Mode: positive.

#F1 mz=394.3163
S above 30% of base peak: 117.0549 [C5H9O3+], 89.0603 [C4H9O2+]
M 10-30%: 223.1177 [C9H19O6+ loss of C11H25N], 195.1228 [C8H19O5+ loss of C12H25NO], 133.0861 [C6H13O3+], 85.1018 [C6H13+]
W below 10%: 377.3255, 349.2949 [C19H41O5+ loss of CH3NO], 243.2319, 177.1121, 163.0965 [C7H15O4+], 161.0810, 151.0966, 107.0706, 103.0758, 87.0447 [C4H7O2+]
-> Ion C20H44NO6+, likely [M+NH4]+ of C20H40O6; structure open. Estimated probability 0.99. Elutes at 10.9 min.
Ranked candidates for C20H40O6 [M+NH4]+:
  CCCCCCCCCCCOCCOCCOCCOCC(=O)OC (in silico), p=12%
  not listed, p=88%

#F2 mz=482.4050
S above 30% of base peak: 133.0861, 101.0602 [C5H9O2+], 89.0603, 85.1018 [C6H13+]
M 10-30%: 465.3797 [C25H53O7+ loss of NH3], 305.2692 [C17H37O4+ loss of C8H19NO3], 283.1754 [C12H27O7+ loss of C13H29N], 273.2426, 177.1123, 151.0966 [C6H15O4+], 87.0447 [C4H7O2+]
W below 10%: 143.0704 [C7H11O3+], 141.1639 [C10H21+], 129.0545 [C6H9O3+], 117.0913 [C6H13O2+], 111.0446 [C6H7O2+], 103.0395 [C4H7O3+], 99.1174 [C7H15+], 99.0445 [C5H7O2+], 97.1017 [C7H13+], 97.0289 [C5H5O2+], 83.0861 [C6H11+]
-> Ion C25H56NO7+, likely [M+NH4]+ of C25H52O7; structure open. Estimated probability 0.94. Elutes at 10.8 min.
Ranked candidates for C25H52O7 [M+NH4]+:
  CCCCCCCCCCCCCOCCOCCOCCOCCOCCOCCO, p=30%
  CC(C)CCCCCCCCCCOCCOCCOCCOCCOCCOCCO, p=9%
  not listed, p=61%

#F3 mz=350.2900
S above 30% of base peak: 117.0549 [C5H9O3+]
M 10-30%: 179.0914 [C7H15O5+ loss of C11H25N], 89.0602
W below 10%: 333.2641, 151.0965 [C6H15O4+ loss of C12H25NO], 133.0860, 119.0704, 107.0706 [C4H11O3+], 103.0758 [C5H11O2+], 103.0394, 87.0446 [C4H7O2+], 85.1018 [C6H13+]
-> Ion C18H40NO5+, likely [M+NH4]+ of C18H36O5; structure open. Estimated probability 0.95. Elutes at 11.0 min.
Ranked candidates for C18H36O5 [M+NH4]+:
  CCCCCCCCCCCOCCOCCOCC(=O)OC (in silico), p=8%
  CCCCCCCCCCCOCCOCCOCCOC=O (in silico), p=4%
  not listed, p=88%

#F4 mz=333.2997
S above 30% of base peak: 151.0966 [C6H15O4+ loss of C13H26], 89.0604, 85.1018 [C6H13+]
M 10-30%: 133.0861
W below 10%: 315.2317, 301.2167, 273.2210, 255.2112, 221.1200, 191.1437, 157.1015, 147.1173 [C11H15+ loss of C8H26O4], 133.1015, 119.0861 [C9H11+], 109.1018, 108.9959, 107.0708 [C4H11O3+], 105.0704, 99.1174, 97.1018 [C7H13+], 95.0861 [C7H11+], 81.0706
-> Composition C19H41O4+; not identified further. Estimated probability 1.00. Elutes at 10.9 min.

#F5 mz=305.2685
S above 30% of base peak: 151.0966 [C6H15O4+ loss of C11H22], 89.0603
M 10-30%: 133.0861, 85.1018 [C6H13+]
W below 10%: 287.2363, 107.0707 [C4H11O3+ loss of C13H26O], 97.1017
-> Composition C17H37O4+; not identified further. Likely class: Organooxygen compounds. Estimated probability 1.00. Elutes at 10.8 min.

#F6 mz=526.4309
S above 30% of base peak: 327.2015 [C14H31O8+ loss of C13H29N], 133.0861, 89.0603
M 10-30%: 177.1123, 76.0400
W below 10%: 509.4044, 316.2479, 312.2528, 298.2375, 284.2224 [C16H30NO3+], 283.1759, 239.1488, 149.1329, 135.1171 [C10H15+], 121.1013 [C9H13+], 109.1014 [C8H13+], 97.1016 [C7H13+], 95.0859, 87.0448 [C4H7O2+], 85.1017 [C6H13+], 83.0862 [C6H11+], 81.0705 [C6H9+]
-> Composition C27H60NO8+; not identified further. Estimated probability 0.99. Elutes at 11.0 min.

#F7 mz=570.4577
S above 30% of base peak: 133.0861 [C6H13O3+], 89.0603 [C4H9O2+]
M 10-30%: 177.1122 [C8H17O4+], 85.1018 [C6H13+]
W below 10%: 553.4312 [C29H61O9+ loss of NH3], 371.2278 [C16H35O9+ loss of C13H29N], 315.2892, 283.1754 [C12H27O7+], 271.2632 [C17H35O2+], 221.1383 [C10H21O5+], 117.0913 [C6H13O2+], 111.1172 [C8H15+], 97.1016 [C7H13+], 87.0447 [C4H7O2+], 83.0862 [C6H11+]
-> Level 3: related to the [M+NH4]+ ion of Polidocanol, CCCCCCCCCCCCOCCOCCOCCOCCOCCOCCOCCOCCOCCO, with -CH2O (-30.0106 Da). Likely C29H60O9, observed as [M+NH4]+. The scaffold is a hypothesis. Elutes at 11.1 min.

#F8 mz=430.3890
S above 30% of base peak: 311.2945 [C20H39O2+ loss of C5H13NO2]
M 10-30%: 430.3879 [precursor]
W below 10%: 209.1539 [C13H21O2+], 153.0912 [C9H13O2+]
-> Composition C25H52NO4+; not identified further. Estimated probability 0.93. Elutes at 10.9 min.

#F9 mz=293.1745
S above 30% of base peak: 293.1745 [precursor], 237.1122 [C13H17O4+ loss of C4H8]
M 10-30%: 209.1172 [C12H17O3+ loss of C5H8O], 181.0496 [C9H9O4+ loss of C8H16]
W below 10%: 251.1278 [C14H19O4+ loss of C3H6], 234.1935, 219.1016 [C13H15O3+ loss of C4H10O], 195.1016 [C11H15O3+ loss of C6H10O], 191.1067 [C12H15O2+ loss of C5H10O2], 177.0908, 173.0961 [C12H13O+ loss of C5H12O3], 163.1117 [C11H15O+ loss of C6H10O3], 163.0391, 159.0806 [C11H11O+ loss of C6H14O3], 153.0548 [C8H9O3+ loss of C9H16O], 149.1324 [C11H17+ loss of C6H8O4], 149.0962 [C10H13O+ loss of C7H12O3], 145.1014, 137.0963 [C9H13O+ loss of C8H12O3], 121.1014, 111.0444 [C6H7O2+ loss of C11H18O2], 107.0859 [C8H11+ loss of C9H14O4]
-> Composition C17H25O4+; not identified further. Estimated probability 0.99. Elutes at 10.4 min.

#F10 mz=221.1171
S above 30% of base peak: 221.1171 [precursor], 179.1067 [C11H15O2+ loss of C2H2O], 165.0547 [C9H9O3+ loss of C4H8], 161.0961 [C11H13O+ loss of C2H4O2]
M 10-30%: 203.1067 [C13H15O2+ loss of H2O], 175.1118 [C12H15O+ loss of CH2O2], 137.0598 [C8H9O2+ loss of C5H8O], 123.1171 [C9H15+ loss of C4H2O3]
W below 10%: 193.1223 [C12H17O2+ loss of CO], 151.1117, 147.1169, 137.1324, 133.1013 [C10H13+ loss of C3H4O3], 121.1017, 119.0860, 109.1016, 107.0859, 105.0704, 95.0861, 83.0860, 83.0497, 81.0705
-> Composition C13H17O3+; not identified further. Estimated probability 1.00. Elutes at 10.4 min.

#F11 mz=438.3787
S above 30% of base peak: 133.0861, 89.0603, 85.1018 [C6H13+]
M 10-30%: 421.3540 [C23H49O6+ loss of NH3], 287.2586, 239.1489 [C10H23O6+ loss of C13H29N], 131.1069 [C7H15O2+], 107.0707 [C4H11O3+], 103.0758 [C5H11O2+], 103.0395 [C4H7O3+], 101.0602 [C5H9O2+], 87.0447 [C4H7O2+], 83.0862 [C6H11+]
W below 10%: 261.2430 [C15H33O3+ loss of C8H19NO3], 229.2160, 177.1121, 149.1173 [C7H17O3+], 147.1016 [C7H15O3+], 143.0702 [C7H11O3+], 111.0443 [C6H7O2+], 99.1174 [C7H15+], 97.1016 [C7H13+]
-> Ion C23H52NO6+, likely [M+NH4]+ of C23H48O6; structure open. Likely class: Organooxygen compounds. Estimated probability 0.96. Elutes at 10.8 min.

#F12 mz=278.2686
S above 30% of base peak: 107.0707 [C4H11O3+ loss of C11H25N], 89.0603
M 10-30%: 261.2425 [C15H33O3+ loss of NH3], 85.1018 [C6H13+ loss of C9H23NO3]
-> Ion C15H36NO3+, likely [M+NH4]+ of C15H32O3; structure open. Estimated probability 0.97. Elutes at 10.6 min.
Ranked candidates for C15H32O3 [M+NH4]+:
  2-(2-undecoxyethoxy)ethanol, CCCCCCCCCCCOCCOCCO, p=40%
  2-[2-(9-methyldecoxy)ethoxy]ethanol, CC(C)CCCCCCCCOCCOCCO, p=5%
  not listed, p=55%

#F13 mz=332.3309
S above 30% of base peak: 332.3313 [precursor], 91.0548 [C7H7+]
M 10-30%: 240.2687 [C16H34N+ loss of C7H8]
W below 10%: 202.1154, 129.0549, 111.0444, 101.0601
-> Benzyl-dimethyl-tetradecylammonium, CCCCCCCCCCCCCC[N+](C)(C)Cc1ccccc1 or a close isomer (C23H42N, [M]+). Estimated probability 0.96. Elutes at 10.4 min.
Ranked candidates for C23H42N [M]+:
  Benzyl-dimethyl-tetradecylammonium, CCCCCCCCCCCCCC[N+](C)(C)Cc1ccccc1, p=96%
  not listed, p=4%

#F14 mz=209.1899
S above 30% of base peak: 209.1900 [precursor]
M 10-30%: 167.1431 [C11H19O+ loss of C3H6], 153.1275 [C10H17O+ loss of C4H8], 125.0963 [C8H13O+ loss of C6H12], 111.0808 [C7H11O+ loss of C7H14], 95.0860 [C7H11+ loss of C7H14O]
W below 10%: 166.1352, 151.1484 [C11H19+ loss of C3H6O], 149.1326 [C11H17+ loss of C3H8O], 139.1118 [C9H15O+ loss of C5H10], 135.1170 [C10H15+ loss of C4H10O], 123.1170 [C9H15+ loss of C5H10O], 123.0807 [C8H11O+ loss of C6H14], 121.1014 [C9H13+ loss of C5H12O], 111.1171 [C8H15+ loss of C6H10O], 109.1016 [C8H13+ loss of C6H12O], 107.0859 [C8H11+ loss of C6H14O], 97.0653 [C6H9O+ loss of C8H16], 93.0703 [C7H9+ loss of C7H16O], 83.0851 [C6H11+ loss of C8H14O], 83.0487 [C5H7O+ loss of C9H18], 81.0694 [C6H9+ loss of C8H16O]
-> Composition C14H25O+; not identified further. Estimated probability 1.00. Elutes at 10.4 min.

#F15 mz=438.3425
S above 30% of base peak: 133.0861 [C6H13O3+], 117.0549 [C5H9O3+], 89.0603 [C4H9O2+]
M 10-30%: 267.1439 [C11H23O7+ loss of C11H25N], 239.1489 [C10H23O6+ loss of C12H25NO], 85.1018 [C6H13+]
W below 10%: 438.3446 [precursor], 421.3561, 243.2322, 177.1123 [C8H17O4+], 161.0810 [C7H13O4+], 103.0758 [C5H11O2+], 97.1017, 87.0447
-> Ion C22H48NO7+, likely [M+NH4]+ of C22H44O7; structure open. Estimated probability 0.98. Elutes at 10.9 min.
Ranked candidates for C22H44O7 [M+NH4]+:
  CCCCCCCCCCCOCCOCCOCCOCCOCC(=O)OC (in silico), p=17%
  not listed, p=83%

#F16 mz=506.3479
S above 30% of base peak: 489.3202, 471.3104 [C29H43O5+ loss of H2O + NH3], 433.2589 [C25H37O6+ loss of C4H11N], 167.1066 [C10H15O2+]
M 10-30%: 443.3166 [C28H43O4+ loss of CH5NO2], 415.2476, 405.2657 [C24H37O5+ loss of C5H11NO], 387.2542 [C24H35O4+ loss of C5H13NO2], 315.2331 [C21H31O2+ loss of C8H17NO4], 305.2687 [C17H37O4+], 259.1709 [C17H23O2+], 195.1021 [C11H15O3+], 177.0914 [C11H13O2+], 133.1017 [C10H13+], 121.1017 [C9H13+], 109.1018 [C8H13+], 109.0653 [C7H9O+], 107.0862 [C8H11+], 89.0604, 85.0656 [C5H9O+], 83.0862 [C6H11+], 81.0707 [C6H9+]
-> Ion C29H48NO6+, likely [M+NH4]+ of C29H44O6; structure open. Estimated probability 0.93. Elutes at 10.8 min.

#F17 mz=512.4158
S above 30% of base peak: 133.0861 [C6H13O3+], 89.0603 [C4H9O2+]
M 10-30%: 495.3912 [C26H55O8+ loss of NH3], 177.1124 [C8H17O4+], 85.1019 [C6H13+]
W below 10%: 385.0069, 327.2018 [C14H31O8+ loss of C12H27N], 301.2734, 257.2484 [C16H33O2+], 248.9737, 239.1499 [C10H23O6+], 213.2206, 207.1133, 175.1479, 171.1167, 151.0962 [C6H15O4+], 117.0915 [C6H13O2+], 111.1173 [C8H15+], 107.0709 [C4H11O3+], 97.1018 [C7H13+], 95.0860, 87.0449 [C4H7O2+]
-> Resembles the [M+NH4]+ spectrum of Polidocanol (CCCCCCCCCCCCOCCOCCOCCOCCOCCOCCOCCOCCOCCO, m/z 600.4681); the precursor differs by -C4H8O2. Likely C26H54O8, observed as [M+NH4]+. The link is tentative. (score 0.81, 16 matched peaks). Elutes at 10.9 min.

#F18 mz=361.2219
S above 30% of base peak: 185.0810 [C9H13O4+ loss of C9H20O3], 129.0184 [C5H5O4+]
W below 10%: 163.0751, 157.0130 [C6H5O5+], 139.0029, 119.0858, 111.0080, 109.1016, 95.0859, 83.0498, 81.0705
-> Tributyl citrate, CCCCOC(=O)CC(O)(CC(=O)OCCCC)C(=O)OCCCC or a close isomer (C18H32O7, [M+H]+). Estimated probability 0.98. Elutes at 10.5 min.
Ranked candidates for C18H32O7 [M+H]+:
  Tributyl citrate, CCCCOC(=O)CC(O)(CC(=O)OCCCC)C(=O)OCCCC, p=29%
  tris(2-methylpropyl) 2-hydroxypropane-1,2,3-tricarboxylate, CC(C)COC(=O)CC(O)(CC(=O)OCC(C)C)C(=O)OCC(C)C, p=4%
  not listed, p=67%

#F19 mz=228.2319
S above 30% of base peak: 228.2323 [precursor]
M 10-30%: 130.1590 [C8H20N+ loss of C6H10O]
W below 10%: 218.1783, 217.9895, 200.9167, 175.1482, 172.1694 [C10H22NO+ loss of C4H8], 163.9651, 144.0808, 119.9752, 118.9675, 117.9600, 116.1071 [C6H14NO+ loss of C8H16], 109.1014 [C8H13+ loss of C6H17NO], 107.0861 [C8H11+ loss of C6H19NO], 95.0860 [C7H11+ loss of C7H19NO], 83.0860 [C6H11+ loss of C8H19NO], 81.0704 [C6H9+ loss of C8H21NO], 75.9806
-> Composition C14H30NO+; not identified further. Possibly formed in the source. Estimated probability 1.00. Elutes at 10.6 min.

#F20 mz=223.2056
S above 30% of base peak: 223.2057 [precursor]
M 10-30%: 125.0963 [C8H13O+ loss of C7H14]
W below 10%: 205.1947, 181.1591 [C12H21O+ loss of C3H6], 167.1434 [C11H19O+ loss of C4H8], 153.1274 [C10H17O+ loss of C5H10], 139.1122 [C9H15O+ loss of C6H12], 135.1167 [C10H15+ loss of C5H12O], 123.1172 [C9H15+ loss of C6H12O], 121.1015 [C9H13+ loss of C6H14O], 111.0809 [C7H11O+ loss of C8H16], 109.1014 [C8H13+ loss of C7H14O], 107.0860 [C8H11+ loss of C7H16O], 97.1015 [C7H13+ loss of C8H14O], 97.0653 [C6H9O+ loss of C9H18], 95.0861 [C7H11+ loss of C8H16O], 93.0704 [C7H9+ loss of C8H18O], 85.1018 [C6H13+ loss of C9H14O], 83.0862 [C6H11+ loss of C9H16O], 83.0498 [C5H7O+ loss of C10H20], 81.0705 [C6H9+ loss of C9H18O], 79.0549 [C6H7+ loss of C9H20O]
-> Composition C15H27O+; not identified further. Estimated probability 1.00. Elutes at 10.9 min.

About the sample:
Source given for the study: environmental samples
Mass spectrometer: Q Exactive
Preparation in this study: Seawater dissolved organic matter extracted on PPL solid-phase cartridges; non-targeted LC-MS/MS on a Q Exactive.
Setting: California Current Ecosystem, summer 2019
Extract: PPL solid-phase extraction
Material: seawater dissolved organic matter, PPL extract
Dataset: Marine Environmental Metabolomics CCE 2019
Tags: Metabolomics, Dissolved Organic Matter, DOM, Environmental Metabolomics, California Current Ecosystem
